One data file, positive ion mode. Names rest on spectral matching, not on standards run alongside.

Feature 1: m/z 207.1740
(207.174;1.000) = C14H23O+ precursor; (189.164;0.290) = C14H21+ loss of H2O; (189.127;0.046); (189.091;0.029); (165.127;0.045) = C11H17O+ loss of C3H6; (163.148;0.049) = C12H19+ loss of C2H4O; (161.132;0.101) = C12H17+ loss of C2H6O; (151.112;0.070) = C10H15O+ loss of C4H8
(149.132;0.095) = C11H17+ loss of C3H6O; (149.096;0.043) = C10H13O+ loss of C4H10; (147.117;0.151) = C11H15+ loss of C3H8O; (137.132;0.039) = C10H17+ loss of C4H6O; (137.096;0.037) = C9H13O+ loss of C5H10; (135.117;0.053) = C10H15+ loss of C4H8O; (133.101;0.125) = C10H13+ loss of C4H10O; (123.117;0.061) = C9H15+ loss of C5H8O
(123.080;0.143) = C8H11O+ loss of C6H12; (121.101;0.054) = C9H13+ loss of C5H10O; (119.086;0.070) = C9H11+ loss of C5H12O; (109.101;0.088) = C8H13+ loss of C6H10O; (107.086;0.055) = C8H11+ loss of C6H12O; (105.070;0.058) = C8H9+ loss of C6H14O; (97.065;0.029) = C6H9O+ loss of C8H14; (95.086;0.105) = C7H11+ loss of C7H12O
(93.070;0.029) = C7H9+ loss of C7H14O; (83.049;0.052) = C5H7O+ loss of C9H16; (81.070;0.081) = C6H9+ loss of C8H14O; (69.070;0.033) = C5H9+ loss of C9H14O
Interpretation: Composition C14H23O+; not identified further. tR 1150 s.

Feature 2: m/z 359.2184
(359.220;1.000) = C20H32NaO4+ precursor; (345.205;0.014) = C19H30NaO4+ loss of CH2; (341.247;0.051); (341.209;0.185) = C20H30NaO3+ loss of H2O; (341.153;0.015); (341.117;0.013); (327.194;0.015) = C19H28NaO3+ loss of CH4O; (323.198;0.215)
(313.253;0.015); (313.216;0.058); (299.201;0.019) = C20H27O2+ loss of H5NaO2; (295.205;0.015); (173.132;0.013) = C13H17+ loss of C7H15NaO4; (171.117;0.016) = C13H15+ loss of C7H17NaO4; (161.133;0.015) = C12H17+ loss of C8H15NaO4; (159.116;0.015) = C12H15+
(147.117;0.023) = C11H15+; (135.117;0.020) = C10H15+; (133.101;0.017) = C10H13+; (123.117;0.016) = C9H15+; (121.101;0.031) = C9H13+; (109.101;0.027) = C8H13+; (107.085;0.022) = C8H11+; (97.101;0.015) = C7H13+
(95.085;0.031) = C7H11+; (83.086;0.017) = C6H11+; (81.070;0.019) = C6H9+; (69.070;0.017) = C5H9+
Interpretation: Likely formula C20H32O4 ([M+Na]+, ion C20H32NaO4+). tR 1153 s.
Possible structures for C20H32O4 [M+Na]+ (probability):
Prostaglandin A1, CCCCCC(O)C=CC1C=CC(=O)C1CCCCCCC(=O)O 0.06
CC1CCC2(C)C(CO)=CCCC2C1(C)CCC(=CC(=O)O)CO 0.04
none of these 0.90

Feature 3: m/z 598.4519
(157.122;0.312) = C9H17O2+; (117.091;0.089) = C6H13O2+; (115.075;0.159) = C6H11O2+; (101.096;0.049) = C6H13O+; (99.080;0.234) = C6H11O+; (81.070;0.054) = C6H9+; (59.049;0.301) = C3H7O+; (57.034;1.000) = C3H5O+
Interpretation: Likely formula C30H60O10 ([M+NH4]+, ion C30H64NO10+). Class: Organooxygen compounds. tR 1153 s.
Possible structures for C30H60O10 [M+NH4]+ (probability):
C=CCOCC(C)OCC(C)OCC(C)OCC(C)OCC(C)OCC(C)OCC(C)OCC(C)OCC(C)O (in silico) 0.18
C=CCOC(C)COC(C)COC(C)COC(C)COC(C)COC(C)COC(C)COC(C)COC(C)CO (in silico) 0.05
none of these 0.77

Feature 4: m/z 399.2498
(399.250;0.123) = C18H40O7P+ precursor; (310.282;0.034); (299.161;0.074) = C12H28O6P+ loss of C6H12O; (199.073;0.818) = C6H16O5P+; (143.010;0.267) = C2H8O5P+; (125.000;0.058) = C2H6O4P+; (101.096;0.878) = C6H13O+; (98.984;0.156) = H4O4P+
(83.085;0.478) = C6H11+; (59.049;0.093) = C3H7O+; (57.070;1.000) = C4H9+; (55.054;0.329) = C4H7+
Interpretation: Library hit: Tri(butoxyethyl)phosphate; C18H39O7P; [M+H]+; CCCCOCCOP(=O)(OCCOCCCC)OCCOCCCC. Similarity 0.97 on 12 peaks. tR 1158 s.

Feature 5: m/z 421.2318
(421.232;1.000) = C18H39NaO7P+ precursor; (321.143;0.716) = C12H27NaO6P+ loss of C6H12O; (221.055;0.230) = C6H15NaO5P+; (203.044;0.167) = C6H13NaO4P+; (146.982;0.671) = C2H5NaO4P+; (141.089;0.027)
Interpretation: Likely formula C18H39O7P ([M+Na]+, ion C18H39NaO7P+). Class: Organic phosphoric acids and derivatives. tR 1159 s.
Possible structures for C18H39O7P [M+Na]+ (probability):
Tri(butoxyethyl)phosphate, CCCCOCCOP(=O)(OCCOCCCC)OCCOCCCC 0.17
none of these 0.83

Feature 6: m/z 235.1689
(235.169;1.000) = C15H23O2+ precursor; (217.195;0.158); (217.159;0.172) = C15H21O+ loss of H2O; (217.122;0.052); (207.117;0.049); (199.149;0.064) = C15H19+ loss of 2 H2O; (193.101;0.051); (189.164;0.267) = C14H21+ loss of CH2O2
(179.107;0.155) = C11H15O2+ loss of C4H8; (175.148;0.242) = C13H19+ loss of C2H4O2; (175.112;0.049) = C12H15O+ loss of C3H8O; (161.132;0.135) = C12H17+ loss of C3H6O2; (149.132;0.055) = C11H17+ loss of C4H6O2; (147.117;0.145) = C11H15+ loss of C4H8O2; (135.117;0.109) = C10H15+ loss of C5H8O2; (133.101;0.121) = C10H13+ loss of C5H10O2
(123.117;0.057) = C9H15+ loss of C6H8O2; (121.101;0.129) = C9H13+ loss of C6H10O2; (119.086;0.109) = C9H11+ loss of C6H12O2; (109.101;0.093) = C8H13+ loss of C7H10O2; (107.086;0.105) = C8H11+ loss of C7H12O2; (105.070;0.067) = C8H9+ loss of C7H14O2; (95.085;0.150) = C7H11+ loss of C8H12O2; (93.070;0.054) = C7H9+ loss of C8H14O2
(83.049;0.066) = C5H7O+ loss of C10H16O; (81.070;0.101) = C6H9+ loss of C9H14O2; (69.070;0.055) = C5H9+ loss of C10H14O2; (57.070;0.054) = C4H9+ loss of C11H14O2
Interpretation: Composition C15H23O2+; not identified further. tR 1160 s.

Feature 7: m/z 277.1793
(277.178;1.000) = C17H25O3+ precursor; (259.205;0.079); (259.168;0.068) = C17H23O2+ loss of H2O; (241.195;0.049); (231.211;0.052); (217.195;0.091); (203.180;0.058) = C15H23+ loss of C2H2O3; (175.148;0.045) = C13H19+ loss of C4H6O3
(169.086;0.050) = C9H13O3+ loss of C8H12; (161.132;0.082) = C12H17+ loss of C5H8O3; (160.973;0.051); (149.132;0.053) = C11H17+ loss of C6H8O3; (147.117;0.053) = C11H15+ loss of C6H10O3; (139.039;0.063) = C7H7O3+ loss of C10H18; (137.096;0.050) = C9H13O+ loss of C8H12O2; (135.117;0.085) = C10H15+ loss of C7H10O3
(133.101;0.066) = C10H13+ loss of C7H12O3; (125.060;0.044) = C7H9O2+ loss of C10H16O; (123.117;0.245) = C9H15+ loss of C8H10O3; (123.080;0.065) = C8H11O+ loss of C9H14O2; (121.101;0.077) = C9H13+ loss of C8H12O3; (119.085;0.043) = C9H11+ loss of C8H14O3; (109.101;0.081) = C8H13+ loss of C9H12O3; (107.085;0.074) = C8H11+ loss of C9H14O3
(95.086;0.121) = C7H11+ loss of C10H14O3; (83.086;0.051) = C6H11+ loss of C11H14O3; (81.070;0.079) = C6H9+ loss of C11H16O3; (69.070;0.050) = C5H9+
Interpretation: Composition C17H25O3+; not identified further. tR 1161 s.

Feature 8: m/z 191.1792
(191.179;1.000) = C14H23+ precursor; (173.133;0.055); (173.096;0.041); (163.148;0.036) = C12H19+ loss of C2H4; (163.112;0.024); (161.133;0.025) = C12H17+ loss of C2H6; (149.132;0.159) = C11H17+ loss of C3H6; (149.096;0.031)
(147.117;0.028) = C11H15+ loss of C3H8; (145.101;0.057); (135.117;0.349) = C10H15+ loss of C4H8; (135.080;0.025); (133.102;0.038) = C10H13+ loss of C4H10; (131.086;0.040); (123.117;0.023) = C9H15+ loss of C5H8; (121.101;0.254) = C9H13+ loss of C5H10
(119.086;0.017) = C9H11+ loss of C5H12; (109.101;0.171) = C8H13+ loss of C6H10; (107.086;0.157) = C8H11+ loss of C6H12; (105.070;0.020) = C8H9+ loss of C6H14; (97.101;0.041) = C7H13+ loss of C7H10; (95.086;0.187) = C7H11+ loss of C7H12; (93.070;0.063) = C7H9+ loss of C7H14; (83.086;0.064) = C6H11+ loss of C8H12
(81.070;0.052) = C6H9+ loss of C8H14; (69.070;0.038) = C5H9+ loss of C9H14; (57.070;0.016) = C4H9+ loss of C10H14; (55.054;0.013)
Interpretation: Composition C14H23+; not identified further. tR 1167 s.

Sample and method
Instrument: Q Exactive HF
Preparation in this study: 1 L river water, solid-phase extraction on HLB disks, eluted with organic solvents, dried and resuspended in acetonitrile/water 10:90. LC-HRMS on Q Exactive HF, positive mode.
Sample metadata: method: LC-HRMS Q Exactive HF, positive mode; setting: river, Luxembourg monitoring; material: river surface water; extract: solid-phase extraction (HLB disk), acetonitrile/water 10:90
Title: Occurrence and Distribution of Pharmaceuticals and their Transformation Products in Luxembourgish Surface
Keywords: non-target screening, MetFrag, open source, cheminformatics, transformation products, HRMS
